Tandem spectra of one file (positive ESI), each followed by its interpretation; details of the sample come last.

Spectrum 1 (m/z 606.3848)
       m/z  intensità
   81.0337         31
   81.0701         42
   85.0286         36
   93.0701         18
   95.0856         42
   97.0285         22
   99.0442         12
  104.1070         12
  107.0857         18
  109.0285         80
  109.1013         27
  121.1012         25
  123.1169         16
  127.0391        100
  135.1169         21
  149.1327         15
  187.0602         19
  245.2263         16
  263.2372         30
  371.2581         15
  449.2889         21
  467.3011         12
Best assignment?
C30H56NO11+; most likely C30H52O11 as [M+NH4]+. No structure assigned. RT 10.3 min.
Annotated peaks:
- 263.2372: C18H31O+
- 245.2263: C18H29+
- 187.0602: C8H11O5+
- 149.1327: C11H17+
- 135.1169: C10H15+
- 127.0391: C6H7O3+
- 123.1169: C9H15+
- 121.1012: C9H13+
- 109.1013: C8H13+
- 109.0285: C6H5O2+
- 107.0857: C8H11+
- 99.0442: C5H7O2+
- 97.0285: C5H5O2+
- 95.0856: C7H11+
- 93.0701: C7H9+
- 85.0286: C4H5O2+
- 81.0701: C6H9+
- 81.0337: C5H5O+

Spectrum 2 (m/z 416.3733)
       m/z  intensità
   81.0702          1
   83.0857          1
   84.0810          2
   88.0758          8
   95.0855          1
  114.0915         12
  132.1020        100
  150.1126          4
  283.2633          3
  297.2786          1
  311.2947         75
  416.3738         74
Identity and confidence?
Ion formula C24H50NO4+; adduct and structure open. Class: Fatty Acyls. RT 10.3 min.
Annotated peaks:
- 416.3738: C24H50NO4+ precursor
- 311.2947: C20H39O2+
- 150.1126: C6H16NO3+
- 132.1020: C6H14NO2+
- 114.0915: C6H12NO+
- 88.0758: C4H10NO+

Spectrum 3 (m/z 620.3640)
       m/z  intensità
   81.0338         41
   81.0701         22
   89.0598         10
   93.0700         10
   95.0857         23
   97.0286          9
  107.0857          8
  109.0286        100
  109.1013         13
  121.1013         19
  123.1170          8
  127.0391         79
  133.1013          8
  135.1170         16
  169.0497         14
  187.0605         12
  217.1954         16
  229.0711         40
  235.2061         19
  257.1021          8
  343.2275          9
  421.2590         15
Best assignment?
C30H54NO12+; most likely C30H50O12 as [M+NH4]+. No structure assigned. RT 10.3 min.
Annotated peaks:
- 257.1021: C12H17O6+
- 235.2061: C16H27O+
- 229.0711: C10H13O6+
- 217.1954: C16H25+
- 187.0605: C8H11O5+
- 169.0497: C8H9O4+
- 135.1170: C10H15+
- 133.1013: C10H13+
- 127.0391: C6H7O3+
- 123.1170: C9H15+
- 121.1013: C9H13+
- 109.1013: C8H13+
- 109.0286: C6H5O2+
- 107.0857: C8H11+
- 97.0286: C5H5O2+
- 95.0857: C7H11+
- 93.0700: C7H9+
- 89.0598: C4H9O2+
- 81.0701: C6H9+
- 81.0338: C5H5O+

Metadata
Source given for the study: Ocean Environmental Samples
Instrument: Q Exactive
Method: Q Exactive LC-MS
Title: 220420 PlumesBlooms EnvMetabOrbi
